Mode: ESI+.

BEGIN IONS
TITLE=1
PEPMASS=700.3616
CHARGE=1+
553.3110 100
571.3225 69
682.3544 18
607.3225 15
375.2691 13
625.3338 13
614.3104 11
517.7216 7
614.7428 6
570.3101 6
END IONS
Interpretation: Ion C35H48F2N7O6+; neutral C35H47F2N7O6, RDBE 15; structure open. Retention time: 76.5 min. CE 35.
Peak assignments: m/z 614.3104 C30H41FN7O6+ loss of C5H7F | m/z 625.3338 C33H43F2N6O4+ loss of C2H5NO2 | m/z 682.3544 C35H46F2N7O5+ loss of H2O

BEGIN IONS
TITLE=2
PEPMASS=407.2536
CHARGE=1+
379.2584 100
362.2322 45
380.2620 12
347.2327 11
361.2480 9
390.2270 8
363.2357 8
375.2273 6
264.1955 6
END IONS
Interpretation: Ion formula probably C22H35N2O5+. Retention time: 77.0 min. CE 35.
Peak assignments: m/z 264.1955 C16H26NO2+ | m/z 347.2327 C20H31N2O3+ loss of C2H4O2 | m/z 361.2480 C21H33N2O3+ loss of CH2O2 | m/z 362.2322 C21H32NO4+ loss of CH3NO | m/z 375.2273 C21H31N2O4+ loss of CH4O | m/z 379.2584 C21H35N2O4+ loss of CO | m/z 390.2270 C22H32NO5+ loss of NH3

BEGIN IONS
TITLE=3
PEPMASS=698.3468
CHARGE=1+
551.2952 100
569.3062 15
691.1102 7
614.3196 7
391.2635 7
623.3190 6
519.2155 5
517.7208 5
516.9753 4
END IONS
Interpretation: Unassigned. Retention time: 77.3 min. CE 35.

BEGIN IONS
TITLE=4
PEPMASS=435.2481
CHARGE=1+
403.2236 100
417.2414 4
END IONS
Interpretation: Not annotated. Retention time: 77.5 min. CE 35.

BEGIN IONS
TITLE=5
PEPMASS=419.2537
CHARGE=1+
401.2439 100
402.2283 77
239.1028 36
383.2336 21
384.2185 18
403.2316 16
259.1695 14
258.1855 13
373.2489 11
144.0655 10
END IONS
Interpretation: Ion formula C23H35N2O5+; adduct and structure open. Retention time: 78.1 min. CE 35.
Peak assignments: m/z 144.0655 C6H10NO3+ | m/z 239.1028 C11H15N2O4+ | m/z 258.1855 C17H24NO+ | m/z 259.1695 C17H23O2+ | m/z 373.2489 C22H33N2O3+ loss of CH2O2 | m/z 383.2336 C23H31N2O3+ loss of 2 H2O | m/z 384.2185 C23H30NO4+ loss of H2O + NH3 | m/z 401.2439 C23H33N2O4+ loss of H2O | m/z 402.2283 C23H32NO5+ loss of NH3

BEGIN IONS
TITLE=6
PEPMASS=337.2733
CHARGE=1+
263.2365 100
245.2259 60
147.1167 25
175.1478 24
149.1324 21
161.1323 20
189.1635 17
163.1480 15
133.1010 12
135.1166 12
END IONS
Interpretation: Ion C21H37O3+, likely [M+H]+ of C21H36O3; structure open. Likely class: Fatty Acyls. Retention time: 78.4 min. CE 35.
Peak assignments: m/z 133.1010 C10H13+ | m/z 135.1166 C10H15+ | m/z 147.1167 C11H15+ | m/z 149.1324 C11H17+ | m/z 161.1323 C12H17+ | m/z 163.1480 C12H19+ | m/z 175.1478 C13H19+ | m/z 189.1635 C14H21+ | m/z 245.2259 C18H29+ loss of C3H8O3 | m/z 263.2365 C18H31O+ loss of C3H6O2

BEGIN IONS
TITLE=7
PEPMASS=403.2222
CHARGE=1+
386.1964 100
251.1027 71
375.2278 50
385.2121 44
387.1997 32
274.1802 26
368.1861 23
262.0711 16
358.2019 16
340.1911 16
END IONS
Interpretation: Ion C22H31N2O5+, likely [M+H]+ of C22H30N2O5; structure open. Retention time: 78.9 min. CE 35.
Peak assignments: m/z 251.1027 C12H15N2O4+ | m/z 262.0711 C13H12NO5+ | m/z 274.1802 C17H24NO2+ | m/z 340.1911 C21H26NO3+ loss of CH5NO2 | m/z 358.2019 C21H28NO4+ loss of CH3NO | m/z 368.1861 C22H26NO4+ loss of H2O + NH3 | m/z 375.2278 C21H31N2O4+ loss of CO | m/z 385.2121 C22H29N2O4+ loss of H2O | m/z 386.1964 C22H28NO5+ loss of NH3

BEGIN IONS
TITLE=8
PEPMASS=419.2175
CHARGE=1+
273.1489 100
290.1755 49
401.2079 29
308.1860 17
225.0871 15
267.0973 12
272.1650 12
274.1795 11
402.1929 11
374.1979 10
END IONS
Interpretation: Ion formula C22H31N2O6+; adduct and structure open. Likely class: Carboxylic acids and derivatives. Retention time: 79.2 min. CE 35.
Peak assignments: m/z 225.0871 C10H13N2O4+ | m/z 267.0973 C12H15N2O5+ | m/z 272.1650 C17H22NO2+ | m/z 273.1489 C17H21O3+ | m/z 274.1795 C17H24NO2+ | m/z 290.1755 C17H24NO3+ | m/z 308.1860 C17H26NO4+ | m/z 374.1979 C21H28NO5+ loss of CH3NO | m/z 401.2079 C22H29N2O5+ loss of H2O | m/z 402.1929 C22H28NO6+ loss of NH3

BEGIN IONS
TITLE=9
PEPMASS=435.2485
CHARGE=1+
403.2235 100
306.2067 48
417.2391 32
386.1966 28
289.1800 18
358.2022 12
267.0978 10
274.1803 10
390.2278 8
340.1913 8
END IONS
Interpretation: Ion C23H35N2O6+, likely [M+H]+ of C23H34N2O6; structure open. Retention time: 80.0 min. CE 35.
Peak assignments: m/z 267.0978 C12H15N2O5+ | m/z 274.1803 C17H24NO2+ | m/z 289.1800 C18H25O3+ | m/z 306.2067 C18H28NO3+ | m/z 340.1913 C21H26NO3+ loss of C2H9NO3 | m/z 358.2022 C21H28NO4+ loss of C2H7NO2 | m/z 386.1966 C22H28NO5+ loss of CH7NO | m/z 390.2278 C22H32NO5+ loss of CH3NO | m/z 403.2235 C22H31N2O5+ loss of CH4O | m/z 417.2391 C23H33N2O5+ loss of H2O

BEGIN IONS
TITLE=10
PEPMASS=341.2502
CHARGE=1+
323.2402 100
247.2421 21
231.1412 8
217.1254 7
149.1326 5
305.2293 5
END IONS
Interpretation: Ion formula probably C20H37O2S+. Retention time: 80.3 min. CE 35.
Peak assignments: m/z 149.1326 C11H17+ | m/z 217.1254 C11H21O2S+ | m/z 231.1412 C12H23O2S+ | m/z 247.2421 C18H31+ loss of C2H6O2S | m/z 305.2293 C20H33S+ loss of 2 H2O | m/z 323.2402 C20H35OS+ loss of H2O

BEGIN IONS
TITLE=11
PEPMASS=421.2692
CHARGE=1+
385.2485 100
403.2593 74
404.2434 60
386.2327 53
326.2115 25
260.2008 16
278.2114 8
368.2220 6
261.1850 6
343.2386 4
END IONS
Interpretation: Ion formula C23H37N2O5+; adduct and structure open. Retention time: 80.6 min. CE 35.
Peak assignments: m/z 260.2008 C17H26NO+ | m/z 261.1850 C17H25O2+ | m/z 278.2114 C17H28NO2+ | m/z 326.2115 C21H28NO2+ loss of C2H9NO3 | m/z 343.2386 C21H31N2O2+ loss of C2H6O3 | m/z 368.2220 C23H30NO3+ loss of 2 H2O + NH3 | m/z 385.2485 C23H33N2O3+ loss of 2 H2O | m/z 386.2327 C23H32NO4+ loss of H2O + NH3 | m/z 403.2593 C23H35N2O4+ loss of H2O | m/z 404.2434 C23H34NO5+ loss of NH3

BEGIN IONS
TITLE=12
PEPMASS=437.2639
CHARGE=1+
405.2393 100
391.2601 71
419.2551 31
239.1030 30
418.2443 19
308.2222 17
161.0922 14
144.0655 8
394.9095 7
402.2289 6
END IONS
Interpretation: Ion formula probably C23H37N2O6+. Retention time: 80.7 min. CE 35.
Peak assignments: m/z 144.0655 C6H10NO3+ | m/z 161.0922 C6H13N2O3+ | m/z 239.1030 C11H15N2O4+ | m/z 308.2222 C18H30NO3+ | m/z 391.2601 C22H35N2O4+ loss of CH2O2 | m/z 402.2289 C23H32NO5+ loss of H2O + NH3 | m/z 405.2393 C22H33N2O5+ loss of CH4O | m/z 419.2551 C23H35N2O5+ loss of H2O

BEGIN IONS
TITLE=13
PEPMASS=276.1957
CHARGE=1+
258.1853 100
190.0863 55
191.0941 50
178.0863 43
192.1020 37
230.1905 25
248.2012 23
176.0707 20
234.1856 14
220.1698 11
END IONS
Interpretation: Ion C17H26NO2+, likely [M+H]+ of C17H25NO2; structure open. Retention time: 80.9 min. CE 35.
Peak assignments: m/z 176.0707 C10H10NO2+ | m/z 178.0863 C10H12NO2+ loss of C7H14 | m/z 190.0863 C11H12NO2+ loss of C6H14 | m/z 191.0941 C11H13NO2+• | m/z 192.1020 C11H14NO2+ loss of C6H12 | m/z 220.1698 C14H22NO+ loss of C3H4O | m/z 230.1905 C16H24N+ loss of CH2O2 | m/z 234.1856 C15H24NO+ loss of C2H2O | m/z 248.2012 C16H26NO+ loss of CO | m/z 258.1853 C17H24NO+ loss of H2O

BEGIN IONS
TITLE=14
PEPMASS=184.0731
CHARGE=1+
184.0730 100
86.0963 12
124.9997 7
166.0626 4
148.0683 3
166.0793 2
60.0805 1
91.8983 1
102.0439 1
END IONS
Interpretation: Ion formula C5H15NO4P+; adduct and structure open. Likely class: Organonitrogen compounds. Retention time: 81.7 min. CE 35.
Peak assignments: m/z 60.0805 C3H10N+ | m/z 86.0963 C5H12N+ loss of H3PO4 | m/z 124.9997 C2H6O4P+ loss of C3H9N | m/z 166.0626 C5H13NO3P+ loss of H2O | m/z 184.0730 C5H15NO4P+ (precursor)

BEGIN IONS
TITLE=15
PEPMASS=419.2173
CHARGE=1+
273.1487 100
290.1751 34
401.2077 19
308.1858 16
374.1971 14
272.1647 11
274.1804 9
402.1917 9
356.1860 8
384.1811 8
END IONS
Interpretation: Ion formula C22H31N2O6+; adduct and structure open. Likely class: Carboxylic acids and derivatives. Retention time: 81.7 min. CE 35.
Peak assignments: m/z 272.1647 C17H22NO2+ | m/z 273.1487 C17H21O3+ | m/z 274.1804 C17H24NO2+ | m/z 290.1751 C17H24NO3+ | m/z 308.1858 C17H26NO4+ | m/z 356.1860 C21H26NO4+ loss of CH5NO2 | m/z 374.1971 C21H28NO5+ loss of CH3NO | m/z 384.1811 C22H26NO5+ loss of H2O + NH3 | m/z 401.2077 C22H29N2O5+ loss of H2O | m/z 402.1917 C22H28NO6+ loss of NH3

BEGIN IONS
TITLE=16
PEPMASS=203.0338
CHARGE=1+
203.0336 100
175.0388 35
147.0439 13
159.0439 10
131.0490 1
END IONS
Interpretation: Ion C11H7O4+, likely [M+H]+ of C11H6O4; structure open. Likely class: Coumarins and derivatives. Retention time: 82.5 min. CE 35.
Possible structures for C11H6O4 [M+H]+ (probability): Xanthotoxol, O=c1ccc2cc3ccoc3c(O)c2o1, p=0.17 | Bergaptol, O=c1ccc2c(O)c3ccoc3cc2o1, p=0.07 | Isobergaptol, O=c1ccc2c(O)cc3occc3c2o1, p=0.06 | O=c1ccc2cc3c(cc2o1)OC1OC31, p=0.06 | other, p=0.64
Peak assignments: m/z 131.0490 C9H7O+ loss of C2O3 | m/z 147.0439 C9H7O2+ loss of C2O2 | m/z 159.0439 C10H7O2+ loss of CO2 | m/z 175.0388 C10H7O3+ loss of CO | m/z 203.0336 C11H7O4+ (precursor)

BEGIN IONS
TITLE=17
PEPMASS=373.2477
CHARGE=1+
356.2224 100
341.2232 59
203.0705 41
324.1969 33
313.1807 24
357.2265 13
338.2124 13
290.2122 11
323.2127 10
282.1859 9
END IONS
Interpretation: Ion C22H33N2O3+, likely [M+H]+ of C22H32N2O3; structure open. Retention time: 82.8 min. CE 35.
Peak assignments: m/z 203.0705 C12H11O3+ | m/z 282.1859 C19H24NO+ loss of C3H9NO2 | m/z 290.2122 C18H28NO2+ loss of C4H5NO | m/z 313.1807 C20H25O3+ loss of C2H8N2 | m/z 323.2127 C21H27N2O+ loss of CH6O2 | m/z 324.1969 C21H26NO2+ loss of CH7NO | m/z 338.2124 C22H28NO2+ loss of H2O + NH3 | m/z 341.2232 C21H29N2O2+ loss of CH4O | m/z 356.2224 C22H30NO3+ loss of NH3

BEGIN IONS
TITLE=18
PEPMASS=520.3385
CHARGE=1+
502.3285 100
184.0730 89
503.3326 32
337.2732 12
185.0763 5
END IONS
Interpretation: Ion C26H51NO7P+, likely [M+H]+ of C26H50NO7P; structure open. Likely class: Glycerophospholipids. Retention time: 82.9 min. CE 35.
Peak assignments: m/z 184.0730 C5H15NO4P+ | m/z 337.2732 C21H37O3+ | m/z 502.3285 C26H49NO6P+ loss of H2O

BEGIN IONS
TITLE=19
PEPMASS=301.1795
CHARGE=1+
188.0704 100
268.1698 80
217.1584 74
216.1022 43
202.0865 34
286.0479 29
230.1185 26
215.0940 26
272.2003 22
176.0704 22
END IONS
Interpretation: No annotation. Retention time: 83.4 min. CE 35.

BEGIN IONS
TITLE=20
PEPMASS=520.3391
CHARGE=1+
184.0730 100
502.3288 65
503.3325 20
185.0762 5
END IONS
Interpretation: Ion C26H51NO7P+, likely [M+H]+ of C26H50NO7P; structure open. Likely class: Glycerophospholipids. Retention time: 83.6 min. CE 35.
Peak assignments: m/z 184.0730 C5H15NO4P+ | m/z 502.3288 C26H49NO6P+ loss of H2O

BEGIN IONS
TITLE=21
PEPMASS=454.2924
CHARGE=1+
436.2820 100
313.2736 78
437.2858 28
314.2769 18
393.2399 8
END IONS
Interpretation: lysophosphatidylethanolamine; LPE 16:0; C21H44NO7P; [M+H]+. Retention time: 83.7 min. CE 35.
Peak assignments: m/z 313.2736 C19H37O3+ | m/z 393.2399 C19H38O6P+ loss of C2H7NO | m/z 436.2820 C21H43NO6P+ loss of H2O

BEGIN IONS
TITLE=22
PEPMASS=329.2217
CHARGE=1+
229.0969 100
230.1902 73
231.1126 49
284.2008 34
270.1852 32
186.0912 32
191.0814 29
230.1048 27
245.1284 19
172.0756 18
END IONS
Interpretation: Ion formula probably C20H29N2O2+. Retention time: 83.8 min. CE 35.
Peak assignments: m/z 172.0756 C11H10NO+ | m/z 186.0912 C12H12NO+ | m/z 191.0814 C10H11N2O2+ | m/z 229.0969 C13H13N2O2+ | m/z 230.1048 C13H14N2O2+• | m/z 230.1902 C16H24N+ loss of C4H5NO2 | m/z 231.1126 C13H15N2O2+ loss of C7H14 | m/z 245.1284 C14H17N2O2+ loss of C6H12 | m/z 270.1852 C18H24NO+ loss of C2H5NO | m/z 284.2008 C19H26NO+ loss of CH3NO

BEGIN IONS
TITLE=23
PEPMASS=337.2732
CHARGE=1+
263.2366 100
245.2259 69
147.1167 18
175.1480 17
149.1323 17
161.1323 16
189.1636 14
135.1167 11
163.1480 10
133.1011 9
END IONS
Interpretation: Ion formula C21H37O3+; adduct and structure open. Likely class: Fatty Acyls. Retention time: 84.1 min. CE 35.
Peak assignments: m/z 133.1011 C10H13+ | m/z 135.1167 C10H15+ | m/z 147.1167 C11H15+ | m/z 149.1323 C11H17+ | m/z 161.1323 C12H17+ | m/z 163.1480 C12H19+ | m/z 175.1480 C13H19+ | m/z 189.1636 C14H21+ | m/z 245.2259 C18H29+ loss of C3H8O3 | m/z 263.2366 C18H31O+ loss of C3H6O2

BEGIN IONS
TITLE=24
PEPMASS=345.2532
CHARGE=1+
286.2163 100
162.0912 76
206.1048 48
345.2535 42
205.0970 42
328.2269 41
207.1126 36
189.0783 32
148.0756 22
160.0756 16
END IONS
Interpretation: Ion C21H33N2O2+, likely [M+H]+ of C21H32N2O2; structure open. Retention time: 84.5 min. CE 35.
Peak assignments: m/z 148.0756 C9H10NO+ | m/z 160.0756 C10H10NO+ | m/z 162.0912 C10H12NO+ | m/z 189.0783 C11H11NO2+• | m/z 205.0970 C11H13N2O2+ | m/z 206.1048 C11H14N2O2+• | m/z 207.1126 C11H15N2O2+ | m/z 286.2163 C19H28NO+ loss of C2H5NO | m/z 328.2269 C21H30NO2+ loss of NH3 | m/z 345.2535 C21H33N2O2+ (precursor)

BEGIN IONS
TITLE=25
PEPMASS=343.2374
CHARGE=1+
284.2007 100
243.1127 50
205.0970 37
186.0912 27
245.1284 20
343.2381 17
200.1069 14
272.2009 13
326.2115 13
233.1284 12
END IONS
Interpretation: Ion C21H31N2O2+, likely [M+H]+ of C21H30N2O2; structure open. Retention time: 85.0 min. CE 35.
Peak assignments: m/z 186.0912 C12H12NO+ | m/z 200.1069 C13H14NO+ | m/z 205.0970 C11H13N2O2+ | m/z 233.1284 C13H17N2O2+ | m/z 243.1127 C14H15N2O2+ | m/z 245.1284 C14H17N2O2+ loss of C7H14 | m/z 272.2009 C18H26NO+ loss of C3H5NO | m/z 284.2007 C19H26NO+ loss of C2H5NO | m/z 326.2115 C21H28NO2+ loss of NH3 | m/z 343.2381 C21H31N2O2+ (precursor)

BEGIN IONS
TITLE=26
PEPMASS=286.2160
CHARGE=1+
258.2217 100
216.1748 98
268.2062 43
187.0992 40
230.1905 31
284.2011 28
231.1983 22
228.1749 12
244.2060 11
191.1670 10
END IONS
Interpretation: Ion formula C19H28NO+; adduct and structure open. Retention time: 85.7 min. CE 35.
Peak assignments: m/z 187.0992 C12H13NO+• | m/z 216.1748 C15H22N+ loss of C4H6O | m/z 228.1749 C16H22N+ loss of C3H6O | m/z 230.1905 C16H24N+ loss of C3H4O | m/z 231.1983 C16H25N+• | m/z 244.2060 C17H26N+ loss of C2H2O | m/z 258.2217 C18H28N+ loss of CO | m/z 268.2062 C19H26N+ loss of H2O

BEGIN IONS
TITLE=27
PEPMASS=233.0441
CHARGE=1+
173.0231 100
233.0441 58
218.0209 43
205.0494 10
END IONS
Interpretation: Ion C12H9O5+, likely [M+H]+ of C12H8O5; structure open. Likely class: Coumarins and derivatives. Retention time: 85.8 min. CE 35.
Possible structures for C12H8O5 [M+H]+ (probability): COc1c2c(cc3ccc(=O)oc13)C1OC1O2, p=0.16 | 8-Hydroxybergapten, COc1c2ccoc2c(O)c2oc(=O)ccc12, p=0.08 | 5-Hydroxyxanthotoxin, COc1c2occc2c(O)c2ccc(=O)oc12, p=0.04 | other, p=0.72
Peak assignments: m/z 205.0494 C11H9O4+ loss of CO | m/z 218.0209 C11H6O5+• | m/z 233.0441 C12H9O5+ (precursor)

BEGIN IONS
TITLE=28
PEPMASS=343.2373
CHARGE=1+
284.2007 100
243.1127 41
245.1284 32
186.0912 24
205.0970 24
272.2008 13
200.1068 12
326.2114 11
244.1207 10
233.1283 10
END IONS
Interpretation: Ion C21H31N2O2+, likely [M+H]+ of C21H30N2O2; structure open. Retention time: 85.8 min. CE 35.
Peak assignments: m/z 186.0912 C12H12NO+ | m/z 200.1068 C13H14NO+ | m/z 205.0970 C11H13N2O2+ | m/z 233.1283 C13H17N2O2+ | m/z 243.1127 C14H15N2O2+ | m/z 244.1207 C14H16N2O2+• | m/z 245.1284 C14H17N2O2+ loss of C7H14 | m/z 272.2008 C18H26NO+ loss of C3H5NO | m/z 284.2007 C19H26NO+ loss of C2H5NO | m/z 326.2114 C21H28NO2+ loss of NH3

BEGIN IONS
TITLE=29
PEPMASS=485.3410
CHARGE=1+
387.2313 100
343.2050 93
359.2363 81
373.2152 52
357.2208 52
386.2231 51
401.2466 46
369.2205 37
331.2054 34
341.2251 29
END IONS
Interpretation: The ion is best explained as C34H45O2+. Retention time: 86.9 min. CE 35.
Peak assignments: m/z 331.2054 C24H27O+ | m/z 341.2251 C26H29+ | m/z 343.2050 C25H27O+ | m/z 357.2208 C26H29O+ | m/z 359.2363 C26H31O+ | m/z 369.2205 C27H29O+ | m/z 373.2152 C26H29O2+ | m/z 386.2231 C27H30O2+• | m/z 387.2313 C27H31O2+ loss of C7H14 | m/z 401.2466 C28H33O2+ loss of C6H12

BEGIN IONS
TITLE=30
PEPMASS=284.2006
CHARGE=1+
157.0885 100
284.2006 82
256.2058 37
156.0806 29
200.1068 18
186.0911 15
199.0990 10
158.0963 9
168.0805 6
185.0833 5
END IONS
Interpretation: Ion formula C19H26NO+; adduct and structure open. Retention time: 87.4 min. CE 35.
Peak assignments: m/z 156.0806 C11H10N+ | m/z 157.0885 C11H11N+• | m/z 158.0963 C11H12N+ | m/z 168.0805 C12H10N+ | m/z 186.0911 C12H12NO+ loss of C7H14 | m/z 199.0990 C13H13NO+• | m/z 200.1068 C13H14NO+ loss of C6H12 | m/z 256.2058 C18H26N+ loss of CO | m/z 284.2006 C19H26NO+ (precursor)

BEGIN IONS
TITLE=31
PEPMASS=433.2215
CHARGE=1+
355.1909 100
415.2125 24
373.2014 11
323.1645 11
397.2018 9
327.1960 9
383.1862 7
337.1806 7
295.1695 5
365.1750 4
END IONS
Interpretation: Ion formula C24H33O7+; adduct and structure open. Retention time: 87.6 min. CE 35.
Peak assignments: m/z 295.1695 C20H23O2+ | m/z 323.1645 C21H23O3+ | m/z 327.1960 C21H27O3+ | m/z 337.1806 C22H25O3+ loss of C2H8O4 | m/z 355.1909 C22H27O4+ loss of C2H6O3 | m/z 365.1750 C23H25O4+ loss of CH8O3 | m/z 373.2014 C22H29O5+ loss of C2H4O2 | m/z 383.1862 C23H27O5+ loss of CH6O2 | m/z 397.2018 C24H29O5+ loss of 2 H2O | m/z 415.2125 C24H31O6+ loss of H2O

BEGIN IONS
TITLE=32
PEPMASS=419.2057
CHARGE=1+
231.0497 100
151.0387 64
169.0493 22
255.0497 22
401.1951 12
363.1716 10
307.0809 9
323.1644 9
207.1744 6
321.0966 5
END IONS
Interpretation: Ion formula probably C23H31O7+. Retention time: 87.9 min. CE 35.
Peak assignments: m/z 151.0387 C8H7O3+ | m/z 169.0493 C8H9O4+ | m/z 207.1744 C14H23O+ | m/z 231.0497 C9H11O7+ | m/z 255.0497 C11H11O7+ | m/z 307.0809 C15H15O7+ | m/z 321.0966 C16H17O7+ loss of C7H14 | m/z 323.1644 C21H23O3+ loss of C2H8O4 | m/z 401.1951 C23H29O6+ loss of H2O

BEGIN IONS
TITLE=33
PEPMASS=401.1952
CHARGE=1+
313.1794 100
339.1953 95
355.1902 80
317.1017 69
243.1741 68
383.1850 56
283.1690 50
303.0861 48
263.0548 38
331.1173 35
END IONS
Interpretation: Ion formula probably C23H29O6+. Retention time: 88.0 min. CE 35.
Peak assignments: m/z 243.1741 C17H23O+ | m/z 263.0548 C13H11O6+ | m/z 283.1690 C19H23O2+ | m/z 303.0861 C16H15O6+ loss of C7H14 | m/z 313.1794 C20H25O3+ loss of C3H4O3 | m/z 317.1017 C17H17O6+ loss of C6H12 | m/z 331.1173 C18H19O6+ loss of C5H10 | m/z 339.1953 C22H27O3+ loss of CH2O3 | m/z 355.1902 C22H27O4+ loss of CH2O2 | m/z 383.1850 C23H27O5+ loss of H2O

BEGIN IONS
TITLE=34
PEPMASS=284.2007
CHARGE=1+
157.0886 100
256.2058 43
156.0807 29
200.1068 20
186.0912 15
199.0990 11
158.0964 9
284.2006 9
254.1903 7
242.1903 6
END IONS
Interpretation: Ion formula C19H26NO+; adduct and structure open. Retention time: 88.3 min. CE 35.
Peak assignments: m/z 156.0807 C11H10N+ | m/z 157.0886 C11H11N+• | m/z 158.0964 C11H12N+ | m/z 186.0912 C12H12NO+ loss of C7H14 | m/z 199.0990 C13H13NO+• | m/z 200.1068 C13H14NO+ loss of C6H12 | m/z 242.1903 C17H24N+ loss of C2H2O | m/z 254.1903 C18H24N+ loss of CH2O | m/z 256.2058 C18H26N+ loss of CO | m/z 284.2006 C19H26NO+ (precursor)

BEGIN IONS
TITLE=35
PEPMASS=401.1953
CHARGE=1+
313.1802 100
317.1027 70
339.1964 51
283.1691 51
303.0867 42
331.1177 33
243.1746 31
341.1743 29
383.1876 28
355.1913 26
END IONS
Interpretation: Ion formula C23H29O6+; adduct and structure open. Retention time: 88.5 min. CE 35.
Peak assignments: m/z 243.1746 C17H23O+ | m/z 283.1691 C19H23O2+ | m/z 303.0867 C16H15O6+ loss of C7H14 | m/z 313.1802 C20H25O3+ loss of C3H4O3 | m/z 317.1027 C17H17O6+ loss of C6H12 | m/z 331.1177 C18H19O6+ loss of C5H10 | m/z 339.1964 C22H27O3+ loss of CH2O3 | m/z 341.1743 C21H25O4+ loss of C2H4O2 | m/z 355.1913 C22H27O4+ loss of CH2O2

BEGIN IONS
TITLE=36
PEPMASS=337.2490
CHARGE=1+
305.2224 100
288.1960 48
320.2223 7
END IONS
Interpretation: Ion formula C19H33N2O3+; adduct and structure open. Retention time: 88.6 min. CE 35.
Peak assignments: m/z 288.1960 C18H26NO2+ loss of CH7NO | m/z 305.2224 C18H29N2O2+ loss of CH4O | m/z 320.2223 C19H30NO3+ loss of NH3

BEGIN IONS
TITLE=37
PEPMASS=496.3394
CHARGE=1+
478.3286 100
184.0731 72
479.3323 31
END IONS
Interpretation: Ion formula C24H51NO7P+; adduct and structure open. Likely class: Glycerophospholipids. Retention time: 89.1 min. CE 35.
Peak assignments: m/z 184.0731 C5H15NO4P+ | m/z 478.3286 C24H49NO6P+ loss of H2O

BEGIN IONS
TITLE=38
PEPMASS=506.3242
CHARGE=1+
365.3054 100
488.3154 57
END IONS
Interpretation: lysophosphatidylethanolamine; LPE 20:2; C25H48NO7P; [M+H]+. Retention time: 89.1 min. CE 35.
Peak assignments: m/z 365.3054 C23H41O3+ | m/z 488.3154 C25H47NO6P+ loss of H2O

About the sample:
Listed for the study as a whole: Petroselinum crispum, blank sample
MS platform: LTQ-FT (Thermo Fisher Scientific)
Sample metadata: treatment: cultivation shelf grown; organism: Petroselinum crispum; cultivar: Paramount; tissue: root
Title: LC-MS analysis of parsley
